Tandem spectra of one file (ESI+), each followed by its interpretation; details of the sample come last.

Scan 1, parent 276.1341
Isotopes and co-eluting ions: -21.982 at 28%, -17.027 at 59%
strong (>30%): 120.0809 [C8H10N+ (loss of C6H8N2O3)] 138.0685 [C8H10O2+•] 139.0718 146.1085 [C11H14+•] 231.1127 [C13H15N2O2+ (loss of CH3NO)] 259.1074 [C14H15N2O3+ (loss of NH3)] 274.2736
medium (5-30%): 70.0659 [C4H8N+] 72.0815 [C4H10N+] 84.0449 [C4H6NO+ (loss of C10H12N2O2)] 86.0969 [C5H12N+ (loss of C9H6N2O3)] 110.0716 [C5H8N3+ (loss of C9H10O3)] 112.0761 [C6H10NO+ (loss of C8H8N2O2)] 123.0792 [C6H9N3+•] 125.0710 [C6H9N2O+ (loss of C8H9NO2)] 132.0114 133.0149 136.0756 [C8H10NO+ (loss of C6H8N2O2)] 137.0650 140.0751 144.1019 [C7H14NO2+ (loss of C7H4N2O)] 146.0268 183.1203 186.0630 213.1578 229.1534 232.1166 260.1671
ID: Best ion formula, uncertain: C14H18N3O3+. Estimated probability 0.80. tR 185 s. Collision energy 30.

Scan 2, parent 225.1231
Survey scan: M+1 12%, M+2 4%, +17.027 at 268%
strong (>30%): 84.0449 [C4H6NO+ (loss of C7H11NO2)] 86.0969 [C5H12N+ (loss of C6H5NO3)] 92.0621 [C7H8+•] 197.1283 [C10H17N2O2+ (loss of CO)] 209.0918 [C10H13N2O3+ (loss of CH4)]
medium (5-30%): 70.0659 [C4H8N+ (loss of C7H9NO3)] 74.0518 84.0813 [C5H10N+ (loss of C6H7NO3)] 87.1003 93.0654 116.0707 [C5H10NO2+ (loss of C6H7NO)] 118.0411 120.0389 129.0659 [C5H9N2O2+ (loss of C6H8O)] 141.0656 [C6H9N2O2+ (loss of C5H8O)] 181.0969 [C9H13N2O2+ (loss of C2H4O)] 190.1167 208.1272 209.1302 225.1232 [C11H17N2O3+ (precursor)]
weak (<5%): 90.0554 [C3H8NO2+ (loss of C8H9NO)] 91.0588 110.0715 120.0809 [C8H10N+ (loss of C3H7NO3)] 136.0756 163.0576 191.1200 198.1316
ID: The ion is C11H17N2O3+. Estimated probability 0.99. tR 147 s. Collision energy 30.

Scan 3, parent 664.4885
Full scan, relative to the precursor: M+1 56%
strong (>30%): 57.0708 [C4H9+] 81.0705 [C6H9+] 95.0860 [C7H11+] 109.1015 [C8H13+] 523.4715 [C33H63O4+ (loss of C2H8NO4P)]
medium (5-30%): 60.0808 61.0842 67.0550 [C5H7+] 69.0706 [C5H9+] 71.0863 [C5H11+] 76.1030 83.0861 [C6H11+] 85.1017 [C6H13+] 87.0906 91.1219 97.1016 [C7H13+] 102.1094 111.1171 [C8H15+] 123.1170 [C9H15+] 125.1326 [C9H17+] 137.1325 [C10H17+] 223.2455 495.2655 496.2684 520.5245 521.5284 522.5320 524.4743
ID: [M+H]+ of PE 30:0, C35H70NO8P (rule-based lipid annotation). tR 194 s. Collision energy 30.

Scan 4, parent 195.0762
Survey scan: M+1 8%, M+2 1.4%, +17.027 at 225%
strong (>30%): 70.0658 [C4H8N+ (loss of C5H3NO3)] 125.0710 [C6H9N2O+ (loss of C3H2O2)] 153.0657 [C7H9N2O2+ (loss of C2H2O)] 195.0763 [C9H11N2O3+ (precursor)]
medium (5-30%): 72.0815 89.0602 98.0603 [C5H8NO+ (loss of C4H3NO2)] 120.0115 126.0743 169.1333 175.1520 193.1626
weak (<5%): 78.9677 90.0739 102.0739 106.9624 123.0112 134.0906 136.0755 148.0610 154.0688 155.0814 167.1178 178.0716 178.1076 193.0969
ID: The ion is C9H11N2O3+. Estimated probability 1.00. tR 164 s. Collision energy 30.
Possible structures for C9H12N2O4 [M+H-H2O]+ (probability): O=C(O)CC1NC(=O)C2CCCN2C1=O: 0.42; other: 0.58

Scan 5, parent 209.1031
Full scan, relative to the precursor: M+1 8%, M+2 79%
strong (>30%): 209.1030 [C9H13N4O2+ (precursor)]
medium (5-30%): 70.0659 [C4H8N+ (loss of C5H5N3O2)] 84.0450 [C4H6NO+ (loss of C5H7N3O)] 90.1103 110.0715 [C5H8N3+ (loss of C4H5NO2)] 136.0869 [C7H10N3+ (loss of C2H3NO2)] 139.1229 141.1021 [C7H13N2O+ (loss of C2N2O)] 164.0816 [C8H10N3O+ (loss of CH3NO)] 166.0610 [C7H8N3O2+ (loss of C2H5N)] 169.0970 [C8H13N2O2+ (loss of CN2)] 181.0969 181.1081 [C8H13N4O+ (loss of CO)] 192.0766 [C9H10N3O2+ (loss of NH3)]
weak (<5%): 75.0632 86.0969 87.1003 88.1037 91.1137 120.0809 [C8H10N+ (loss of CH3N3O2)] 136.1154 136.9724 138.0659 [C6H8N3O+ (loss of C3H5NO)] 164.1070 165.1021 181.1333 182.1111 193.0971
ID: The ion is C9H13N4O2+. Estimated probability 0.99. tR 202 s. Collision energy 30.

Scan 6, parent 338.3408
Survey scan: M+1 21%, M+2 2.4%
strong (>30%): 57.0708 [C4H9+] 69.0706 [C5H9+] 71.0863 [C5H11+] 77.0707 81.0705 [C6H9+] 83.0861 [C6H11+] 85.1017 [C6H13+] 95.0859 [C7H11+] 97.1016 [C7H13+] 100.0760 [C5H10NO+] 109.1014 [C8H13+] 111.1170 [C8H15+] 114.0915 [C6H12NO+] 121.1013 [C9H13+] 135.1168 [C10H15+] 149.1324 [C11H17+ (loss of C11H27NO)] 303.3041 [C22H39+ (loss of H2O + NH3)] 338.3409 [C22H44NO+ (precursor)]
medium (5-30%): 55.0551 [C4H7+] 67.0550 [C5H7+] 97.0652 [C6H9O+] 107.0857 [C8H11+] 111.0807 [C7H11O+] 123.1169 [C9H15+] 125.0962 [C8H13O+] 125.1325 [C9H17+] 128.1069 [C7H14NO+] 321.3146 [C22H41O+ (loss of NH3)]
ID: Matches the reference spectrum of FA 22:1 amide: C22H43NO, ion [M+H]+. Belongs to fatty acid amide. tR 144 s. Collision energy 30.

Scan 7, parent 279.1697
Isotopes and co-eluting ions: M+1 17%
strong (>30%): 86.0969 [C5H12N+ (loss of C10H11NO3)] 120.0809 [C8H10N+ (loss of C7H13NO3)]
medium (5-30%): 67.0550 [C5H7+] 70.0659 [C4H8N+] 81.0705 [C6H9+ (loss of C9H14N2O3)] 95.0859 [C7H11+ (loss of C8H12N2O3)] 100.0219 109.1014 [C8H13+ (loss of C7H10N2O3)] 118.0686 121.0841 132.1019 [C6H14NO2+ (loss of C9H9NO)] 146.0269 166.0862 [C9H12NO2+ (loss of C6H11NO)] 167.0814 [C8H11N2O2+ (loss of C7H12O)] 181.0969 [C9H13N2O2+ (loss of C6H10O)] 186.0218 233.1646 [C14H21N2O+ (loss of CH2O2)] 261.1592 [C15H21N2O2+ (loss of H2O)] 279.1697 [C15H23N2O3+ (precursor)]
weak (<5%): 69.0707 87.1003 122.0546 123.1170 [C9H15+ (loss of C6H8N2O3)] 146.1083 149.0233 [C8H5O3+ (loss of C7H18N2)] 185.1364 215.1739 218.0478
ID: Ion C15H23N2O3+, likely [M+H]+ of C15H22N2O3; structure open. Class: Carboxylic acids and derivatives. Estimated probability 0.97. tR 213 s. Collision energy 30.

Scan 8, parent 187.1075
strong (>30%): 70.0659 [C4H8N+ (loss of C4H7NO3)] 185.0919
medium (5-30%): 58.0660 [C3H8N+ (loss of C5H7NO3)] 60.0452 [C2H6NO+ (loss of C6H9NO2)] 71.0692 72.0815 [C4H10N+ (loss of C4H5NO3)] 84.0814 [C5H10N+ (loss of C3H5NO3)] 86.0970 [C5H12N+ (loss of C3H3NO3)] 115.0868 [C5H11N2O+ (loss of C3H4O2)] 116.0708 [C5H10NO2+ (loss of C3H5NO)] 126.0550 [C6H8NO2+ (loss of C2H7NO)] 128.0706 [C6H10NO2+ (loss of C2H5NO)] 130.0862 [C6H12NO2+ (loss of C2H3NO)] 139.0866 [C7H11N2O+ (loss of CH4O2)] 140.0706 [C7H10NO2+ (loss of CH5NO)] 156.0681 157.0971 [C7H13N2O2+ (loss of CH2O)] 159.1125 [C7H15N2O2+ (loss of CO)] 167.0814 170.0633 185.1283 187.1074 [C8H15N2O3+ (precursor)]
weak (<5%): 84.0449 [C4H6NO+ (loss of C4H9NO2)] 112.0759 [C6H10NO+ (loss of C2H5NO2)] 126.0917 [C7H12NO+ (loss of CH3NO2)] 128.1158 140.1068 170.1090
ID: Ion C8H15N2O3+, likely [M+H]+ of C8H14N2O3; structure open. Estimated probability 0.91. tR 169 s. Collision energy 30.
Possible structures for C8H14N2O3 [M+H]+ (probability): H-pro-ala-oh, CC(NC(=O)C1CCCN1)C(=O)O: 0.19; Alanyl-proline, CC(N)C(=O)N1CCCC1C(=O)O: 0.06; other: 0.75

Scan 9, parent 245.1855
strong (>30%): 86.0969 [C5H12N+ (loss of C7H13NO3)]
medium (5-30%): 70.0659 [C4H8N+ (loss of C8H17NO3)] 87.1003 120.0809 [C8H10N+ (loss of C4H15NO3)] 181.0969
weak (<5%): 100.0219 132.1019 [C6H14NO2+ (loss of C6H11NO)] 142.1225 154.0736 182.1005 199.1798 217.1333 245.1848 [C12H25N2O3+ (precursor)]
ID: Ion C12H25N2O3+, likely [M+H]+ of C12H24N2O3; structure open. Class: Carboxylic acids and derivatives. Estimated probability 0.99. tR 214 s. Collision energy 30.
Possible structures for C12H24N2O3 [M+H]+ (probability): Leucylleucine, CC(C)CC(N)C(=O)NC(CC(C)C)C(=O)O: 0.30; H-Leu-Ile-OH, CCC(C)C(NC(=O)C(N)CC(C)C)C(=O)O: 0.05; Isoleucylisoleucine, CCC(C)C(N)C(=O)NC(C(=O)O)C(C)CC: 0.03; H-Ile-Leu-OH, CCC(C)C(N)C(=O)NC(CC(C)C)C(=O)O: 0.03; other: 0.59

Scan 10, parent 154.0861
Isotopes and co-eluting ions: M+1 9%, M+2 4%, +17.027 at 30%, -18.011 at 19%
strong (>30%): 84.0813 [C5H10N+ (loss of C3H2O2)] 126.0914 [C7H12NO+ (loss of CO)] 152.0705 154.0861 [C8H12NO2+ (precursor)]
medium (5-30%): 70.0659 [C4H8N+ (loss of C4H4O2)] 82.0657 [C5H8N+ (loss of C3H4O2)] 95.0608 95.0859 [C7H11+ (loss of CHNO2)] 109.1014 114.0647 127.0867 127.0945 127.1230 132.0751 136.0756 [C8H10NO+ (loss of H2O)] 137.0708
weak (<5%): 85.0847 96.0811 97.0652 [C6H9O+ (loss of C2H3NO)] 99.0920 110.0603 110.0966 111.0807 [C7H11O+ (loss of HNCO)] 124.0758 [C7H10NO+ (loss of CH2O)] 135.0916 136.0390 137.0960 152.1066
ID: The ion is C8H12NO2+. Estimated probability 1.00. tR 216 s. Collision energy 30.

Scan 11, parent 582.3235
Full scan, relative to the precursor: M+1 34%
strong (>30%): 129.1022 [C6H13N2O+]
medium (5-30%): 70.0659 [C4H8N+] 84.0813 [C5H10N+] 130.1055 215.1388 [C10H19N2O3+] 240.1339 [C11H18N3O3+] 245.1281 [C14H17N2O2+] 582.3237 [C26H44N7O8+ (precursor)]
weak (<5%): 129.0657 216.1424 240.0976 251.1498 298.3419 300.3480 343.2335 351.1656 465.2448 563.6039 564.6082 565.6110
ID: Ion C26H44N7O8+, likely [M+H]+ of C26H43N7O8; structure open. Estimated probability 0.90. tR 149 s. Collision energy 30.
Possible structures for C26H43N7O8 [M+H]+ (probability): CC(C)C(NC(=O)C1CCCN1C(=O)C(CCCCN)NC(=O)C(CCC(N)=O)NC(=O)C1CCC(=O)N1)C(=O)O (in silico): 0.21; other: 0.79

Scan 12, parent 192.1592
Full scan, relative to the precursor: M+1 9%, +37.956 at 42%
strong (>30%): 174.1487 [C9H20NO2+ (loss of H2O)] 192.1592 [C9H22NO3+ (precursor)]
medium (5-30%): 98.0968 [C6H12N+ (loss of C3H10O3)] 156.1382 [C9H18NO+ (loss of 2 H2O)] 175.1520
weak (<5%): 59.0500 [C3H7O+ (loss of C6H15NO2)] 103.0215 116.1071 [C6H14NO+ (loss of C3H8O2)] 146.0269 157.1414
ID: Neutral formula C9H21NO3 ([M+H]+); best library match Triisopropanolamine, SMILES CC(O)CN(CC(C)O)CC(C)O. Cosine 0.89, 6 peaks. tR 153 s. Collision energy 30.

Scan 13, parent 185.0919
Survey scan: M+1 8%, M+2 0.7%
strong (>30%): 70.0659 [C4H8N+ (loss of C4H5NO3)] 185.0919 [C8H13N2O3+ (precursor)]
medium (5-30%): 60.0452 [C2H6NO+ (loss of C6H7NO2)] 139.0865 [C7H11N2O+ (loss of CH2O2)] 157.0971 [C7H13N2O2+ (loss of CO)] 167.0814 [C8H11N2O2+ (loss of H2O)]
weak (<5%): 71.0692 72.0815 84.0814 86.0970 [C5H12N+ (loss of C3HNO3)] 98.0604 [C5H8NO+ (loss of C3H5NO2)] 116.0708 125.0710 [C6H9N2O+ (loss of C2H4O2)] 128.0705 137.0708 [C7H9N2O+ (loss of CH4O2)] 139.1228 140.0706 140.0897 140.1068 141.0657 149.0708 [C8H9N2O+ (loss of 2 H2O)] 158.1002 165.1021 183.1127
ID: The ion is C8H13N2O3+. Class: Carboxylic acids and derivatives. Estimated probability 1.00. tR 156 s. Collision energy 30.
Possible structures for C8H12N2O3 [M+H]+ (probability): O=C1NC(CO)C(=O)N2CCCC12: 0.47; other: 0.53

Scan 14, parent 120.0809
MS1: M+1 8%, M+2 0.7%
strong (>30%): 120.0809 [C8H10N+ (precursor)]
medium (5-30%): 72.0815 93.0703 [C7H9+ (loss of HCN)] 103.0545 [C8H7+ (loss of NH3)]
weak (<5%): 55.0551 [C4H7+ (loss of C4H3N)] 56.0504 [C3H6N+ (loss of C5H4)] 58.0660 73.0848 74.0606 74.0792 83.0497 91.0546 [C7H7+ (loss of CH3N)] 100.0760 101.0600 102.1102 104.0579 118.0652 118.0864 118.1228
ID: The ion is C8H10N+. May be an in-source fragment. Estimated probability 0.96. tR 171 s. Collision energy 30.

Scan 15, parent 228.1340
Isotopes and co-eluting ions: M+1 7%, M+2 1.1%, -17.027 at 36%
strong (>30%): 181.0969 [C9H13N2O2+ (loss of CH5NO)]
medium (5-30%): 141.1021 [C7H13N2O+ (loss of C3H5NO2)] 211.1074 [C10H15N2O3+ (loss of NH3)]
weak (<5%): 70.0658 92.0621 125.0710 169.0969 182.1004
ID: Ion C10H18N3O3+, likely [M+NH4]+ of C10H14N2O3; structure open. Class: Carboxylic acids and derivatives. Estimated probability 0.88. tR 169 s. Collision energy 30.

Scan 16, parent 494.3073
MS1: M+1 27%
strong (>30%): 70.0658 [C4H8N+] 110.0715 [C5H8N3+] 147.1126 [C6H15N2O2+] 183.1490 [C10H19N2O+] 211.1439 [C11H19N2O2+] 235.1186 [C11H15N4O2+] 330.1917 [C17H24N5O2+ (loss of C6H16N2O3)] 357.2490
medium (5-30%): 72.0814 [C4H10N+] 84.0813 [C5H10N+] 86.0968 [C5H12N+] 129.1022 [C6H13N2O+] 130.0862 [C6H12NO2+] 155.0102 156.0767 [C6H10N3O2+] 212.0948 [C13H12N2O+•] 212.1473 229.1544 [C11H21N2O3+] 231.1239 236.1223 238.1178 251.1500 [C12H19N4O2+] 260.1964 [C12H26N3O3+] 331.1955 348.2027 [C17H26N5O3+ (loss of C6H14N2O2)] 358.2524 476.2975 [C23H38N7O4+ (loss of H2O)] 494.3082 [C23H40N7O5+ (precursor)]
ID: Ion C23H40N7O5+, likely [M+H]+ of C23H39N7O5; structure open. Class: Polypeptides. Estimated probability 0.98. tR 156 s. Collision energy 30.
Possible structures for C23H39N7O5 [M+H]+ (probability): CC(C)CC(NC(=O)C1CCCN1C(=O)C(N)Cc1cnc[nH]1)C(=O)NC(CCCCN)C(=O)O (in silico): 0.07; CCC(C)C(NC(=O)C1CCCN1C(=O)C(N)Cc1cnc[nH]1)C(=O)NC(CCCCN)C(=O)O (in silico): 0.03; other: 0.90

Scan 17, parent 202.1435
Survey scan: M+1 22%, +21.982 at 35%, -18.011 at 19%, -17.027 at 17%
strong (>30%): 86.0970 [C5H12N+ (loss of C5H8O3)] 155.0814 186.0912
medium (5-30%): 60.0452 [C2H6NO+ (loss of C8H14O2)] 70.0659 [C4H8N+ (loss of C6H12O3)] 71.0499 [C4H7O+ (loss of C6H13NO2)] 72.0815 [C4H10N+ (loss of C6H10O3)] 81.0705 [C6H9+ (loss of C4H11NO3)] 83.0861 [C6H11+ (loss of C4H9NO3)] 100.1125 [C6H14N+ (loss of C4H6O3)] 115.0578 118.0863 [C5H12NO2+ (loss of C5H8O)] 127.0867 132.1019 [C6H14NO2+ (loss of C4H6O)] 154.1053 154.1225 [C9H16NO+ (loss of CH4O2)] 155.1178 156.1382 [C9H18NO+ (loss of CH2O2)] 158.1002 168.0807 173.1284 182.1006 183.0762 183.1126 185.1071 186.0583 187.0786 200.1113
ID: The ion is C10H20NO3+. Class: Carboxylic acids and derivatives. Estimated probability 0.96. tR 196 s. Collision energy 30.
Possible structures for C10H19NO3 [M+H]+ (probability): 3-methyl-2-(2-methylpropanoylamino)pentanoic acid, CCC(C)C(NC(=O)C(C)C)C(=O)O: 0.14; C4:0 N-Acyl Leucine, CCCC(=O)NC(CC(C)C)C(=O)O: 0.06; other: 0.80

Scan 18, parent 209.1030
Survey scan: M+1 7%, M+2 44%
strong (>30%): 209.1030 [C9H13N4O2+ (precursor)]
medium (5-30%): 70.0658 [C4H8N+ (loss of C5H5N3O2)] 110.0715 [C5H8N3+ (loss of C4H5NO2)] 120.0809 [C8H10N+ (loss of CH3N3O2)] 136.0868 [C7H10N3+ (loss of C2H3NO2)] 141.1021 [C7H13N2O+ (loss of C2N2O)] 166.0609 [C7H8N3O2+ (loss of C2H5N)] 169.0970 [C8H13N2O2+ (loss of CN2)] 181.0969 181.1081 [C8H13N4O+ (loss of CO)] 192.0766 [C9H10N3O2+ (loss of NH3)]
weak (<5%): 82.0530 84.0449 [C4H6NO+ (loss of C5H7N3O)] 86.0969 87.0446 [C4H7O2+ (loss of C5H6N4)] 98.0605 [C5H8NO+ (loss of C4H5N3O)] 123.0917 [C7H11N2+ (loss of C2H2N2O2)] 138.0659 [C6H8N3O+ (loss of C3H5NO)] 146.1176 164.0817 [C8H10N3O+ (loss of CH3NO)] 165.1022 166.0860 181.1332 182.1117 183.1490 193.0970 207.0570 207.1126
ID: The ion is C9H13N4O2+. Estimated probability 0.99. tR 181 s. Collision energy 30.

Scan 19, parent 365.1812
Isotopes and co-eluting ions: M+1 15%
strong (>30%): 110.0715 [C5H8N3+] 116.0707 [C5H10NO2+] 222.1234 [C11H16N3O2+ (loss of C6H9NO3)] 250.1182 [C12H16N3O3+ (loss of C5H9NO2)] 268.1288 [C12H18N3O4+ (loss of C5H7NO)]
medium (5-30%): 70.0659 [C4H8N+] 111.0749 154.0860 [C8H12NO2+] 193.1334 [C11H17N2O+ (loss of C6H8N2O4)] 223.1270 235.0862 [C15H11N2O+ (loss of C2H14N2O4)] 365.1796 [C17H25N4O5+ (precursor)]
weak (<5%): 57.0707 74.0970 86.0969 132.1018 156.0765 166.0610 194.1287 [C10H16N3O+ (loss of C7H9NO4)] 251.1214 269.1324 347.0689
ID: Ion C17H25N4O5+, likely [M+H]+ of C17H24N4O5; structure open. Class: Carboxylic acids and derivatives. Estimated probability 0.93. tR 215 s. Collision energy 30.

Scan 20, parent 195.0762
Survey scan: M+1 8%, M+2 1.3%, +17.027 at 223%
strong (>30%): 125.0710 [C6H9N2O+ (loss of C3H2O2)] 153.0657 [C7H9N2O2+ (loss of C2H2O)] 195.0762 [C9H11N2O3+ (precursor)]
medium (5-30%): 70.0658 [C4H8N+ (loss of C5H3NO3)] 72.0815 126.0743 155.0814 175.1520 193.1627
weak (<5%): 89.0601 90.0739 98.0604 120.0115 123.0110 127.0865 136.0757 154.0687 169.1334 193.0970 193.1342
ID: The ion is C9H11N2O3+. Estimated probability 1.00. tR 185 s. Collision energy 30.
Possible structures for C9H12N2O4 [M+H-H2O]+ (probability): O=C(O)CC1NC(=O)C2CCCN2C1=O: 0.42; other: 0.58

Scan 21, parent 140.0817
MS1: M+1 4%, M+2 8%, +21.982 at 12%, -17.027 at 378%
strong (>30%): 123.0554 [C6H7N2O+ (loss of NH3)]
medium (5-30%): 81.0453 [C4H5N2+ (loss of C2H5NO)] 95.0608 [C5H7N2+ (loss of CH3NO)] 140.0817 [C6H10N3O+ (precursor)]
weak (<5%): 91.1136 122.0714 124.0586 138.0912
ID: Ion C6H10N3O+, likely [M+H]+ of C6H9N3O; structure open. Estimated probability 0.91. tR 188 s. Collision energy 30.

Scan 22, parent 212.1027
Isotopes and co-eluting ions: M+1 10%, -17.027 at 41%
strong (>30%): 195.0762 [C9H11N2O3+ (loss of NH3)]
medium (5-30%): 70.0658 [C4H8N+ (loss of C5H6N2O3)] 86.0969 [C5H12N+ (loss of C4H2N2O3)] 125.0710 [C6H9N2O+ (loss of C3H5NO2)] 141.0003 141.1021 [C7H13N2O+ (loss of C2HNO2)] 153.0657 [C7H9N2O2+ (loss of C2H5NO)] 183.1491 196.0797 197.0918 212.1029 [C9H14N3O3+ (precursor)]
weak (<5%): 72.0815 98.0604 114.0915 116.0708 138.1275 155.1541 158.0270 169.0969
ID: Ion C9H14N3O3+, likely [M+H]+ of C9H13N3O3; structure open. Class: Carboxylic acids and derivatives. Estimated probability 0.89. tR 156 s. Collision energy 30.
Possible structures for C9H13N3O3 [M+H]+ (probability): NC(=O)CC1NC(=O)C2CCCN2C1=O (in silico): 0.21; other: 0.79

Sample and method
Organism or sample type: Mus musculus gut microbiota
Mass spectrometer: Thermo Q Exactive Orbitrap
Study design: Fecal microbiota from mice were cultured anaerobically with 13C-labelled inulin or 13C-cellulose to trace fiber-derived metabolites. The design pairs each mouse sample across the two fibers, and the culture medium was analysed by stable isotope-resolved metabolomics.
Material: culture medium of fecal microbiota
Method: HILIC positive mode
Time: 24 h
Treatment: 13C-inulin
Dose: 4 g/L
Dataset: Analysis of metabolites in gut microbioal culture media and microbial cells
